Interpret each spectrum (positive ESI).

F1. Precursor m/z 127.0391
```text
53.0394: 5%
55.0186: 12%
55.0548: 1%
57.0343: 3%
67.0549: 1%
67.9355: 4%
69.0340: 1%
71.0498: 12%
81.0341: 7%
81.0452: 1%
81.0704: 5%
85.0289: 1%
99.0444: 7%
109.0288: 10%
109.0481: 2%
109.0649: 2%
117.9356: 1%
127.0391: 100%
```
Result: The ion is C6H7O3+. (p = 1.00). RT = 1026 s.
Fragment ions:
53.0394 C4H5+ (C2H2O3 lost)
55.0186 C3H3O+ (C3H4O2 lost)
55.0548 C4H7+ (C2O3 lost)
57.0343 C3H5O+ (C3H2O2 lost)
69.0340 C4H5O+ (C2H2O2 lost)
71.0498 C4H7O+ (C2O2 lost)
81.0341 C5H5O+ (CH2O2 lost)
85.0289 C4H5O2+ (C2H2O lost)
99.0444 C5H7O2+ (CO lost)
109.0288 C6H5O2+ (H2O lost)
127.0391 C6H7O3+ (precursor)

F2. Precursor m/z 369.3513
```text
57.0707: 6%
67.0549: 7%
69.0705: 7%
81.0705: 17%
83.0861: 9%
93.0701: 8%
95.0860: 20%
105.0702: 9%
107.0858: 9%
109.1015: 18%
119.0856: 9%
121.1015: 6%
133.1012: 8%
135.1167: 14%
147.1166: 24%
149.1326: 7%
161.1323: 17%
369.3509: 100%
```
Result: The ion is C27H45+. Class: Steroids and steroid derivatives. (p = 1.00). RT = 1026 s.
Chance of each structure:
Cholestan-3-One, CC(C)CCCC(C)C1CCC2C3CCC4CC(=O)CCC4(C)C3CCC12C as [M+H-H2O]+: 0.18
5-beta-cholestan-3-beta,6-beta-diol, CC(C)CCCC(C)C1CCC2C3CC(O)C4CC(O)CCC4(C)C3CCC12C as [M+H-2H2O]+: 0.07
5beta-cholestane-3alpha,7alpha-diol, CC(C)CCCC(C)C1CCC2C3C(O)CC4CC(O)CCC4(C)C3CCC12C as [M+H-2H2O]+: 0.06
5alpha-Hydroxycholesterol, CC(C)CCCC(C)C1CCC2C3CCC4(O)CC(O)CCC4(C)C3CCC12C as [M+H-2H2O]+: 0.06
CC(C)CCCC(C)C1CCC2C3CCC4CC(O)CC(O)C4(C)C3CCC12C as [M+H-2H2O]+: 0.05
not listed: 0.58
Fragment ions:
57.0707 C4H9+
67.0549 C5H7+
69.0705 C5H9+
81.0705 C6H9+
83.0861 C6H11+
93.0701 C7H9+
95.0860 C7H11+
105.0702 C8H9+
107.0858 C8H11+
109.1015 C8H13+
119.0856 C9H11+
121.1015 C9H13+
133.1012 C10H13+
135.1167 C10H15+
147.1166 C11H15+
149.1326 C11H17+
161.1323 C12H17+
369.3509 C27H45+ (precursor)

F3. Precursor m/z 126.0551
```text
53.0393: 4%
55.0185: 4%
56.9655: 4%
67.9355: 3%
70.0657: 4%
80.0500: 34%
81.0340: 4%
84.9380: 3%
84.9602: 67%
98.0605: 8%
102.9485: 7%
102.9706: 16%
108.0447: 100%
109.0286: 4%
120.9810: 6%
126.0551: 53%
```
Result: Ion C6H8NO2+, likely [M+H]+ of C6H7NO2; structure open. Class: Phenols. (p = 0.94). RT = 1029 s.
Chance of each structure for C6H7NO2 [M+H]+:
4-aminobenzene-1,3-diol, Nc1ccc(O)cc1O: 0.07
4-Aminocatechol, Nc1ccc(O)c(O)c1: 0.07
3-aminobenzene-1,2-diol, Nc1cccc(O)c1O: 0.07
2-aminobenzene-1,3-diol, Nc1c(O)cccc1O: 0.05
aminohydroquinone, Nc1cc(O)ccc1O: 0.04
not listed: 0.70
Fragment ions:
53.0393 C4H5+ (C2H3NO2 lost)
55.0185 C3H3O+ (C3H5NO lost)
80.0500 C5H6N+ (CH2O2 lost)
81.0340 C5H5O+ (CH3NO lost)
98.0605 C5H8NO+ (CO lost)
108.0447 C6H6NO+ (H2O lost)
126.0551 C6H8NO2+ (precursor)

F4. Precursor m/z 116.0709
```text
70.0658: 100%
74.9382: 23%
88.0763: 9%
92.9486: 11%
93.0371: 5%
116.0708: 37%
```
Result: C5H9NO2, seen as [M+H]+; assigned to Proline, O=C(O)C1CCCN1. Class: Carboxylic acids and derivatives. (p = 0.96). RT = 1030 s.
Chance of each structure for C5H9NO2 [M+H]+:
Proline, O=C(O)C1CCCN1: 0.96
not listed: 0.04
Fragment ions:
70.0658 C4H8N+ pyrrolinium (proline/pyrrolidine immonium)
88.0763 C4H10NO+ (CO lost)
116.0708 C5H10NO2+ (precursor)

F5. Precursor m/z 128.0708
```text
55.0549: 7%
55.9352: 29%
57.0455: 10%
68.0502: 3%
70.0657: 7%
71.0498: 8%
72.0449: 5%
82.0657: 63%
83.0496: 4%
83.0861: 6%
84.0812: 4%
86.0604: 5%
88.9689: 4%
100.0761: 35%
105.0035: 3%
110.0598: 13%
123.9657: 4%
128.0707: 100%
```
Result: The ion is C6H10NO2+. Class: Carboxylic acids and derivatives. (p = 1.00). RT = 1031 s.
Fragment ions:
55.0549 C4H7+ (C2H3NO2 lost)
68.0502 C4H6N+ (C2H4O2 lost)
70.0657 C4H8N+ (C2H2O2 lost)
71.0498 C4H7O+ (C2H3NO lost)
72.0449 C3H6NO+ (C3H4O lost)
82.0657 C5H8N+ (CH2O2 lost)
83.0496 C5H7O+ (CH3NO lost)
84.0812 C5H10N+ (CO2 lost)
86.0604 C4H8NO+ (C2H2O lost)
100.0761 C5H10NO+ (CO lost)
110.0598 C6H8NO+ (H2O lost)
128.0707 C6H10NO2+ (precursor)

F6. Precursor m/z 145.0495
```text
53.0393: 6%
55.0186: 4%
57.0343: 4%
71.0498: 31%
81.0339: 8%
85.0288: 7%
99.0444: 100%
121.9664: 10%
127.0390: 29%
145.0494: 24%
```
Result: The ion is C6H9O4+. (p = 1.00). RT = 1031 s.
Fragment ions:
53.0393 C4H5+ (C2H4O4 lost)
71.0498 C4H7O+ (C2H2O3 lost)
81.0339 C5H5O+ (CH2O2 + H2O lost)
85.0288 C4H5O2+ (C2H4O2 lost)
99.0444 C5H7O2+ (CH2O2 lost)
127.0390 C6H7O3+ (H2O lost)
145.0494 C6H9O4+ (precursor)

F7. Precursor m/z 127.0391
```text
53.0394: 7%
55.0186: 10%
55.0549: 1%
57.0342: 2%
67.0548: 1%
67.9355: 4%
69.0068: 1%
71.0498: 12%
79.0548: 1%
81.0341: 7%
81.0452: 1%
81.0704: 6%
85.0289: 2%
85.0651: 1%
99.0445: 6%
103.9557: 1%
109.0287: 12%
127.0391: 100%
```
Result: The ion is C6H7O3+. Class: Pyrans. (p = 1.00). RT = 1032 s.
Fragment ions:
53.0394 C4H5+ (C2H2O3 lost)
55.0186 C3H3O+ (C3H4O2 lost)
55.0549 C4H7+ (C2O3 lost)
57.0342 C3H5O+ (C3H2O2 lost)
71.0498 C4H7O+ (C2O2 lost)
81.0341 C5H5O+ (CH2O2 lost)
85.0289 C4H5O2+ (C2H2O lost)
99.0445 C5H7O2+ (CO lost)
109.0287 C6H5O2+ (H2O lost)
127.0391 C6H7O3+ (precursor)

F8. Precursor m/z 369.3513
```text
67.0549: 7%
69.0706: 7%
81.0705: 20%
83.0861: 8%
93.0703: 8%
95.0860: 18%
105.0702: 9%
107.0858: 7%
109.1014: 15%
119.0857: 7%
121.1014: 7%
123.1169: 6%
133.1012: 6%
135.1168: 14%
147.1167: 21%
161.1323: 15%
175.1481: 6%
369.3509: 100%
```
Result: The ion is C27H45+. Class: Steroids and steroid derivatives. (p = 1.00). RT = 1032 s.
Chance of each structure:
Cholestan-3-One, CC(C)CCCC(C)C1CCC2C3CCC4CC(=O)CCC4(C)C3CCC12C as [M+H-H2O]+: 0.18
5-beta-cholestan-3-beta,6-beta-diol, CC(C)CCCC(C)C1CCC2C3CC(O)C4CC(O)CCC4(C)C3CCC12C as [M+H-2H2O]+: 0.07
5beta-cholestane-3alpha,7alpha-diol, CC(C)CCCC(C)C1CCC2C3C(O)CC4CC(O)CCC4(C)C3CCC12C as [M+H-2H2O]+: 0.06
5alpha-Hydroxycholesterol, CC(C)CCCC(C)C1CCC2C3CCC4(O)CC(O)CCC4(C)C3CCC12C as [M+H-2H2O]+: 0.06
CC(C)CCCC(C)C1CCC2C3CCC4CC(O)CC(O)C4(C)C3CCC12C as [M+H-2H2O]+: 0.05
not listed: 0.58
Fragment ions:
67.0549 C5H7+
69.0706 C5H9+
81.0705 C6H9+
83.0861 C6H11+
93.0703 C7H9+
95.0860 C7H11+
105.0702 C8H9+
107.0858 C8H11+
109.1014 C8H13+
119.0857 C9H11+
121.1014 C9H13+
123.1169 C9H15+
133.1012 C10H13+
135.1168 C10H15+
147.1167 C11H15+
161.1323 C12H17+
175.1481 C13H19+
369.3509 C27H45+ (precursor)

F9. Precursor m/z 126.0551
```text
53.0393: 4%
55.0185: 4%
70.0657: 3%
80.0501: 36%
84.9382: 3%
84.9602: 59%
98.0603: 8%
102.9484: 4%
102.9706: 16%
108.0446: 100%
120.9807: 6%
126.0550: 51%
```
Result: Ion C6H8NO2+, likely [M+H]+ of C6H7NO2; structure open. Class: Phenols. (p = 0.94). RT = 1036 s.
Chance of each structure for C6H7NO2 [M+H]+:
4-aminobenzene-1,3-diol, Nc1ccc(O)cc1O: 0.07
4-Aminocatechol, Nc1ccc(O)c(O)c1: 0.07
3-aminobenzene-1,2-diol, Nc1cccc(O)c1O: 0.07
2-aminobenzene-1,3-diol, Nc1c(O)cccc1O: 0.05
aminohydroquinone, Nc1cc(O)ccc1O: 0.04
not listed: 0.70
Fragment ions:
53.0393 C4H5+ (C2H3NO2 lost)
55.0185 C3H3O+ (C3H5NO lost)
80.0501 C5H6N+ (CH2O2 lost)
98.0603 C5H8NO+ (CO lost)
108.0446 C6H6NO+ (H2O lost)
126.0550 C6H8NO2+ (precursor)

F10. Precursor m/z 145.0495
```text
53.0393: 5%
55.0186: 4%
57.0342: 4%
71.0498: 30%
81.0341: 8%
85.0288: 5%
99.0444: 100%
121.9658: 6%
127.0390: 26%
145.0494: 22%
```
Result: The ion is C6H9O4+. (p = 1.00). RT = 1037 s.
Fragment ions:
53.0393 C4H5+ (C2H4O4 lost)
57.0342 C3H5O+ (C3H4O3 lost)
71.0498 C4H7O+ (C2H2O3 lost)
81.0341 C5H5O+ (CH2O2 + H2O lost)
85.0288 C4H5O2+ (C2H4O2 lost)
99.0444 C5H7O2+ (CH2O2 lost)
127.0390 C6H7O3+ (H2O lost)
145.0494 C6H9O4+ (precursor)

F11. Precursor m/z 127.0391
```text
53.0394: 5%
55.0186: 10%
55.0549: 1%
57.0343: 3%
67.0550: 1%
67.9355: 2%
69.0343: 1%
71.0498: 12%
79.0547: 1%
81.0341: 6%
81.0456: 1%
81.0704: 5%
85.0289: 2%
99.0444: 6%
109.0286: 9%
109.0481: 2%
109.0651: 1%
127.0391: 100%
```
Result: The ion is C6H7O3+. (p = 1.00). RT = 1038 s.
Fragment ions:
53.0394 C4H5+ (C2H2O3 lost)
55.0186 C3H3O+ (C3H4O2 lost)
55.0549 C4H7+ (C2O3 lost)
57.0343 C3H5O+ (C3H2O2 lost)
69.0343 C4H5O+ (C2H2O2 lost)
71.0498 C4H7O+ (C2O2 lost)
81.0341 C5H5O+ (CH2O2 lost)
85.0289 C4H5O2+ (C2H2O lost)
99.0444 C5H7O2+ (CO lost)
109.0286 C6H5O2+ (H2O lost)
127.0391 C6H7O3+ (precursor)

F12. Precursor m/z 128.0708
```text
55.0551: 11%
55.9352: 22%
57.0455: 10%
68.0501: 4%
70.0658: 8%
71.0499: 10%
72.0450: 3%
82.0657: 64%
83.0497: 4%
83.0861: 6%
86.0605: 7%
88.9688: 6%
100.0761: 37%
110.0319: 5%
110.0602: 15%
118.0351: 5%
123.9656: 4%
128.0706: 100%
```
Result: The ion is C6H10NO2+. Class: Carboxylic acids and derivatives. (p = 1.00). RT = 1038 s.
Fragment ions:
55.0551 C4H7+ (C2H3NO2 lost)
68.0501 C4H6N+ (C2H4O2 lost)
70.0658 C4H8N+ (C2H2O2 lost)
71.0499 C4H7O+ (C2H3NO lost)
72.0450 C3H6NO+ (C3H4O lost)
82.0657 C5H8N+ (CH2O2 lost)
83.0497 C5H7O+ (CH3NO lost)
86.0605 C4H8NO+ (C2H2O lost)
100.0761 C5H10NO+ (CO lost)
110.0602 C6H8NO+ (H2O lost)
128.0706 C6H10NO2+ (precursor)

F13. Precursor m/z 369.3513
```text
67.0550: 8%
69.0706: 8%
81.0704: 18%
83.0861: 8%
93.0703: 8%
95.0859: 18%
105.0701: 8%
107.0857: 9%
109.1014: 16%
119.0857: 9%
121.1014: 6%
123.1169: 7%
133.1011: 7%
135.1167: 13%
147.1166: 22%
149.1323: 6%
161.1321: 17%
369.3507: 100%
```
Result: The ion is C27H45+. Class: Steroids and steroid derivatives. (p = 1.00). RT = 1038 s.
Chance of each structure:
Cholestan-3-One, CC(C)CCCC(C)C1CCC2C3CCC4CC(=O)CCC4(C)C3CCC12C as [M+H-H2O]+: 0.18
5-beta-cholestan-3-beta,6-beta-diol, CC(C)CCCC(C)C1CCC2C3CC(O)C4CC(O)CCC4(C)C3CCC12C as [M+H-2H2O]+: 0.07
5beta-cholestane-3alpha,7alpha-diol, CC(C)CCCC(C)C1CCC2C3C(O)CC4CC(O)CCC4(C)C3CCC12C as [M+H-2H2O]+: 0.06
5alpha-Hydroxycholesterol, CC(C)CCCC(C)C1CCC2C3CCC4(O)CC(O)CCC4(C)C3CCC12C as [M+H-2H2O]+: 0.06
CC(C)CCCC(C)C1CCC2C3CCC4CC(O)CC(O)C4(C)C3CCC12C as [M+H-2H2O]+: 0.05
not listed: 0.58
Fragment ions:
67.0550 C5H7+
69.0706 C5H9+
81.0704 C6H9+
83.0861 C6H11+
93.0703 C7H9+
95.0859 C7H11+
105.0701 C8H9+
107.0857 C8H11+
109.1014 C8H13+
119.0857 C9H11+
121.1014 C9H13+
123.1169 C9H15+
133.1011 C10H13+
135.1167 C10H15+
147.1166 C11H15+
149.1323 C11H17+
161.1321 C12H17+
369.3507 C27H45+ (precursor)

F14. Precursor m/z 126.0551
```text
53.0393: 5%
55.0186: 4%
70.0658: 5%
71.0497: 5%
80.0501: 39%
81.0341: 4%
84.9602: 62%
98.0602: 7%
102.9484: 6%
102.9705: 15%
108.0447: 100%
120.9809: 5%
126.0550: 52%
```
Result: Ion C6H8NO2+, likely [M+H]+ of C6H7NO2; structure open. Class: Phenols. (p = 0.94). RT = 1042 s.
Chance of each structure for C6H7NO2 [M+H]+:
4-aminobenzene-1,3-diol, Nc1ccc(O)cc1O: 0.07
4-Aminocatechol, Nc1ccc(O)c(O)c1: 0.07
3-aminobenzene-1,2-diol, Nc1cccc(O)c1O: 0.07
2-aminobenzene-1,3-diol, Nc1c(O)cccc1O: 0.05
aminohydroquinone, Nc1cc(O)ccc1O: 0.04
not listed: 0.70
Fragment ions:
53.0393 C4H5+ (C2H3NO2 lost)
55.0186 C3H3O+ (C3H5NO lost)
70.0658 C4H8N+ (C2O2 lost)
71.0497 C4H7O+ (C2HNO lost)
80.0501 C5H6N+ (CH2O2 lost)
81.0341 C5H5O+ (CH3NO lost)
98.0602 C5H8NO+ (CO lost)
108.0447 C6H6NO+ (H2O lost)
126.0550 C6H8NO2+ (precursor)

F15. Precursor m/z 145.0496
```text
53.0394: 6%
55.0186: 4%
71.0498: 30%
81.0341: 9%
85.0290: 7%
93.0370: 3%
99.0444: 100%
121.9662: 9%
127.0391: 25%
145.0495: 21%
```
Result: The ion is C6H9O4+. (p = 1.00). RT = 1043 s.
Fragment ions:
53.0394 C4H5+ (C2H4O4 lost)
55.0186 C3H3O+ (C3H6O3 lost)
71.0498 C4H7O+ (C2H2O3 lost)
81.0341 C5H5O+ (CH2O2 + H2O lost)
85.0290 C4H5O2+ (C2H4O2 lost)
99.0444 C5H7O2+ (CH2O2 lost)
127.0391 C6H7O3+ (H2O lost)
145.0495 C6H9O4+ (precursor)

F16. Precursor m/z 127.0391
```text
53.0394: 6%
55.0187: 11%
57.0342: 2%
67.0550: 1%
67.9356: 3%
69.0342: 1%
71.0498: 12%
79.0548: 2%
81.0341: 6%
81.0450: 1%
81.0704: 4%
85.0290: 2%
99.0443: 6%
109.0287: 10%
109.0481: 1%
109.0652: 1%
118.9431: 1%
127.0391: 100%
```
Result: The ion is C6H7O3+. (p = 1.00). RT = 1044 s.
Fragment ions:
53.0394 C4H5+ (C2H2O3 lost)
55.0187 C3H3O+ (C3H4O2 lost)
57.0342 C3H5O+ (C3H2O2 lost)
69.0342 C4H5O+ (C2H2O2 lost)
71.0498 C4H7O+ (C2O2 lost)
81.0341 C5H5O+ (CH2O2 lost)
85.0290 C4H5O2+ (C2H2O lost)
99.0443 C5H7O2+ (CO lost)
109.0287 C6H5O2+ (H2O lost)
127.0391 C6H7O3+ (precursor)

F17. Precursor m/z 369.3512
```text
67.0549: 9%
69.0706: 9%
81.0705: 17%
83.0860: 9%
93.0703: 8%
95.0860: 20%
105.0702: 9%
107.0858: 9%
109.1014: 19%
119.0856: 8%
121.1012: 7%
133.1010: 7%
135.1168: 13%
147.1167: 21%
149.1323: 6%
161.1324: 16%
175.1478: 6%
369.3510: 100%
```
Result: The ion is C27H45+. Class: Steroids and steroid derivatives. (p = 1.00). RT = 1044 s.
Chance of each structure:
Cholestan-3-One, CC(C)CCCC(C)C1CCC2C3CCC4CC(=O)CCC4(C)C3CCC12C as [M+H-H2O]+: 0.18
5-beta-cholestan-3-beta,6-beta-diol, CC(C)CCCC(C)C1CCC2C3CC(O)C4CC(O)CCC4(C)C3CCC12C as [M+H-2H2O]+: 0.07
5beta-cholestane-3alpha,7alpha-diol, CC(C)CCCC(C)C1CCC2C3C(O)CC4CC(O)CCC4(C)C3CCC12C as [M+H-2H2O]+: 0.06
5alpha-Hydroxycholesterol, CC(C)CCCC(C)C1CCC2C3CCC4(O)CC(O)CCC4(C)C3CCC12C as [M+H-2H2O]+: 0.06
CC(C)CCCC(C)C1CCC2C3CCC4CC(O)CC(O)C4(C)C3CCC12C as [M+H-2H2O]+: 0.05
not listed: 0.58
Fragment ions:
67.0549 C5H7+
69.0706 C5H9+
81.0705 C6H9+
83.0860 C6H11+
93.0703 C7H9+
95.0860 C7H11+
105.0702 C8H9+
107.0858 C8H11+
109.1014 C8H13+
119.0856 C9H11+
121.1012 C9H13+
133.1010 C10H13+
135.1168 C10H15+
147.1167 C11H15+
149.1323 C11H17+
161.1324 C12H17+
175.1478 C13H19+
369.3510 C27H45+ (precursor)

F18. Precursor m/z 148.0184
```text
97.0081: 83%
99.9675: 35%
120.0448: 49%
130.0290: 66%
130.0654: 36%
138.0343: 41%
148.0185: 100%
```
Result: No confident match or formula. RT = 1046 s

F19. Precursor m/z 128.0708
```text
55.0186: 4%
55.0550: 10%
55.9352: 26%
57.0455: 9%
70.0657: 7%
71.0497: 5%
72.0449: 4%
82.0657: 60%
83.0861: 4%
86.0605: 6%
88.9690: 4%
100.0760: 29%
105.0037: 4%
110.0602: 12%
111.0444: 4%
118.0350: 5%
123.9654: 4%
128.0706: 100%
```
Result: The ion is C6H10NO2+. Class: Carboxylic acids and derivatives. (p = 1.00). RT = 1047 s.
Fragment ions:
55.0186 C3H3O+ (C3H7NO lost)
55.0550 C4H7+ (C2H3NO2 lost)
70.0657 C4H8N+ (C2H2O2 lost)
71.0497 C4H7O+ (C2H3NO lost)
72.0449 C3H6NO+ (C3H4O lost)
82.0657 C5H8N+ (CH2O2 lost)
86.0605 C4H8NO+ (C2H2O lost)
100.0760 C5H10NO+ (CO lost)
110.0602 C6H8NO+ (H2O lost)
111.0444 C6H7O2+ (NH3 lost)
128.0706 C6H10NO2+ (precursor)

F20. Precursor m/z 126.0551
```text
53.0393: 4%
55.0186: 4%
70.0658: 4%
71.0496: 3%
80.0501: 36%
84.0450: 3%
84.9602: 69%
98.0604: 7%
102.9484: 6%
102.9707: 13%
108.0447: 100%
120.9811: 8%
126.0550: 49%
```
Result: Ion C6H8NO2+, likely [M+H]+ of C6H7NO2; structure open. Class: Phenols. (p = 0.94). RT = 1048 s.
Chance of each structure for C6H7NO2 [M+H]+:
4-aminobenzene-1,3-diol, Nc1ccc(O)cc1O: 0.07
4-Aminocatechol, Nc1ccc(O)c(O)c1: 0.07
3-aminobenzene-1,2-diol, Nc1cccc(O)c1O: 0.07
2-aminobenzene-1,3-diol, Nc1c(O)cccc1O: 0.05
aminohydroquinone, Nc1cc(O)ccc1O: 0.04
not listed: 0.70
Fragment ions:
53.0393 C4H5+ (C2H3NO2 lost)
80.0501 C5H6N+ (CH2O2 lost)
98.0604 C5H8NO+ (CO lost)
108.0447 C6H6NO+ (H2O lost)
126.0550 C6H8NO2+ (precursor)

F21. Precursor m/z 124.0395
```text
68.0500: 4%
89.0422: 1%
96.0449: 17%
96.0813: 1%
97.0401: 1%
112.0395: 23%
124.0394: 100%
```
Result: The ion is C6H6NO2+. (p = 0.98). RT = 1048 s.
Chance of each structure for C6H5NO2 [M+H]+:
5-hydroxypyridine-2-carbaldehyde, O=Cc1ccc(O)cn1: 0.05
3-hydroxypyridine-2-carbaldehyde, O=Cc1ncccc1O: 0.04
4-oxo-1H-pyridine-2-carbaldehyde, O=Cc1cc(=O)cc[nH]1: 0.04
[1,3]dioxolo[4,5-b]pyridine, c1cnc2c(c1)OCO2: 0.04
not listed: 0.83
Fragment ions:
68.0500 C4H6N+ (C2O2 lost)
96.0449 C5H6NO+ (CO lost)
124.0394 C6H6NO2+ (precursor)

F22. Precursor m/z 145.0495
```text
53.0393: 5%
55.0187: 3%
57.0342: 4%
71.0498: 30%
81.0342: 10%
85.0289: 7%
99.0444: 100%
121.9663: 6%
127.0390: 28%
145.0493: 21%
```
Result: The ion is C6H9O4+. (p = 1.00). RT = 1049 s.
Fragment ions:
53.0393 C4H5+ (C2H4O4 lost)
57.0342 C3H5O+ (C3H4O3 lost)
71.0498 C4H7O+ (C2H2O3 lost)
81.0342 C5H5O+ (CH2O2 + H2O lost)
85.0289 C4H5O2+ (C2H4O2 lost)
99.0444 C5H7O2+ (CH2O2 lost)
127.0390 C6H7O3+ (H2O lost)
145.0493 C6H9O4+ (precursor)

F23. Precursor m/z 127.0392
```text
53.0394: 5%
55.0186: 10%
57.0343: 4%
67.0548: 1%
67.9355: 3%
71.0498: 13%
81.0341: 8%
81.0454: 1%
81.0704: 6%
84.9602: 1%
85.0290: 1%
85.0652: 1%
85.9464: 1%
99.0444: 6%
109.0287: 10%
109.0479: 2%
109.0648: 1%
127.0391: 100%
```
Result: The ion is C6H7O3+. (p = 1.00). RT = 1050 s.
Fragment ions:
53.0394 C4H5+ (C2H2O3 lost)
55.0186 C3H3O+ (C3H4O2 lost)
57.0343 C3H5O+ (C3H2O2 lost)
71.0498 C4H7O+ (C2O2 lost)
81.0341 C5H5O+ (CH2O2 lost)
85.0290 C4H5O2+ (C2H2O lost)
99.0444 C5H7O2+ (CO lost)
109.0287 C6H5O2+ (H2O lost)
127.0391 C6H7O3+ (precursor)

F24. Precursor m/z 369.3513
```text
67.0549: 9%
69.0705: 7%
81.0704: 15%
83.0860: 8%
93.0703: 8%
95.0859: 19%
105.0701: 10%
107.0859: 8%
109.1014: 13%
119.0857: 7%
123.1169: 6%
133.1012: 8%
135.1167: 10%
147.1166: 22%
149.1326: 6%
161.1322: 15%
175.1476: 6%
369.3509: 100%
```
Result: The ion is C27H45+. Class: Steroids and steroid derivatives. (p = 1.00). RT = 1050 s.
Chance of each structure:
Cholestan-3-One, CC(C)CCCC(C)C1CCC2C3CCC4CC(=O)CCC4(C)C3CCC12C as [M+H-H2O]+: 0.18
5-beta-cholestan-3-beta,6-beta-diol, CC(C)CCCC(C)C1CCC2C3CC(O)C4CC(O)CCC4(C)C3CCC12C as [M+H-2H2O]+: 0.07
5beta-cholestane-3alpha,7alpha-diol, CC(C)CCCC(C)C1CCC2C3C(O)CC4CC(O)CCC4(C)C3CCC12C as [M+H-2H2O]+: 0.06
5alpha-Hydroxycholesterol, CC(C)CCCC(C)C1CCC2C3CCC4(O)CC(O)CCC4(C)C3CCC12C as [M+H-2H2O]+: 0.06
CC(C)CCCC(C)C1CCC2C3CCC4CC(O)CC(O)C4(C)C3CCC12C as [M+H-2H2O]+: 0.05
not listed: 0.58
Fragment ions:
67.0549 C5H7+
69.0705 C5H9+
81.0704 C6H9+
83.0860 C6H11+
93.0703 C7H9+
95.0859 C7H11+
105.0701 C8H9+
107.0859 C8H11+
109.1014 C8H13+
119.0857 C9H11+
123.1169 C9H15+
133.1012 C10H13+
135.1167 C10H15+
147.1166 C11H15+
149.1326 C11H17+
161.1322 C12H17+
369.3509 C27H45+ (precursor)

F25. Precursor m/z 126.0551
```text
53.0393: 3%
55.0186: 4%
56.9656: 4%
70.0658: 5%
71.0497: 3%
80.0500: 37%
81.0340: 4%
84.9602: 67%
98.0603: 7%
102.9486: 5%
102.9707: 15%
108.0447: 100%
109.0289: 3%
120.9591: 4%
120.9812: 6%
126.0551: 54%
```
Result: Ion C6H8NO2+, likely [M+H]+ of C6H7NO2; structure open. Class: Phenols. (p = 0.94). RT = 1054 s.
Chance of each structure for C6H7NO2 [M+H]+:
4-aminobenzene-1,3-diol, Nc1ccc(O)cc1O: 0.07
4-Aminocatechol, Nc1ccc(O)c(O)c1: 0.07
3-aminobenzene-1,2-diol, Nc1cccc(O)c1O: 0.07
2-aminobenzene-1,3-diol, Nc1c(O)cccc1O: 0.05
aminohydroquinone, Nc1cc(O)ccc1O: 0.04
not listed: 0.70
Fragment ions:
70.0658 C4H8N+ (C2O2 lost)
80.0500 C5H6N+ (CH2O2 lost)
81.0340 C5H5O+ (CH3NO lost)
98.0603 C5H8NO+ (CO lost)
108.0447 C6H6NO+ (H2O lost)
126.0551 C6H8NO2+ (precursor)

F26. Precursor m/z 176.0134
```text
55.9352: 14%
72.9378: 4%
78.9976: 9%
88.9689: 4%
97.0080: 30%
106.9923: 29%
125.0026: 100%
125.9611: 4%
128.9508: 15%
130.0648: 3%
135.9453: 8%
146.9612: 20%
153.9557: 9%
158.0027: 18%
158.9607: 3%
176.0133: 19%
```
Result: Not annotated. RT = 1055 s

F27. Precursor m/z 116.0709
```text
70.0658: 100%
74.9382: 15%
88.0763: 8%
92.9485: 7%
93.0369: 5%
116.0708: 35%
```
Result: C5H9NO2, seen as [M+H]+; assigned to Proline, O=C(O)C1CCCN1. Class: Carboxylic acids and derivatives. (p = 0.95). RT = 1055 s.
Chance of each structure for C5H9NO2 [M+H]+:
Proline, O=C(O)C1CCCN1: 0.95
not listed: 0.05
Fragment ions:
70.0658 C4H8N+ pyrrolinium (proline/pyrrolidine immonium)
88.0763 C4H10NO+ (CO lost)
116.0708 C5H10NO2+ (precursor)

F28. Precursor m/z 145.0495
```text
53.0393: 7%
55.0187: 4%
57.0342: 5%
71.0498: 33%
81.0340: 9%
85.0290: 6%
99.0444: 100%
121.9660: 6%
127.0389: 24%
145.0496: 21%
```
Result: The ion is C6H9O4+. (p = 1.00). RT = 1055 s.
Fragment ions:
53.0393 C4H5+ (C2H4O4 lost)
55.0187 C3H3O+ (C3H6O3 lost)
57.0342 C3H5O+ (C3H4O3 lost)
71.0498 C4H7O+ (C2H2O3 lost)
81.0340 C5H5O+ (CH2O2 + H2O lost)
85.0290 C4H5O2+ (C2H4O2 lost)
99.0444 C5H7O2+ (CH2O2 lost)
127.0389 C6H7O3+ (H2O lost)
145.0496 C6H9O4+ (precursor)

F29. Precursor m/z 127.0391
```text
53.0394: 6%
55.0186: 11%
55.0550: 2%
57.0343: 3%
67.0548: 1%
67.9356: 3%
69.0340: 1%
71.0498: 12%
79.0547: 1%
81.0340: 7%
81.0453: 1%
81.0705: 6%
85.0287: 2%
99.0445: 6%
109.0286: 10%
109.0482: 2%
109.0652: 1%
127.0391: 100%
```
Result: The ion is C6H7O3+. (p = 1.00). RT = 1056 s.
Fragment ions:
53.0394 C4H5+ (C2H2O3 lost)
55.0186 C3H3O+ (C3H4O2 lost)
55.0550 C4H7+ (C2O3 lost)
57.0343 C3H5O+ (C3H2O2 lost)
69.0340 C4H5O+ (C2H2O2 lost)
71.0498 C4H7O+ (C2O2 lost)
81.0340 C5H5O+ (CH2O2 lost)
85.0287 C4H5O2+ (C2H2O lost)
99.0445 C5H7O2+ (CO lost)
109.0286 C6H5O2+ (H2O lost)
127.0391 C6H7O3+ (precursor)

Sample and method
Organism: Homo sapiens
Study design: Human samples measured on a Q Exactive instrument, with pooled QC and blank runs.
This injection: method: Q Exactive
Study: data grenoble-08-06-2020-blabla
Tags: chu
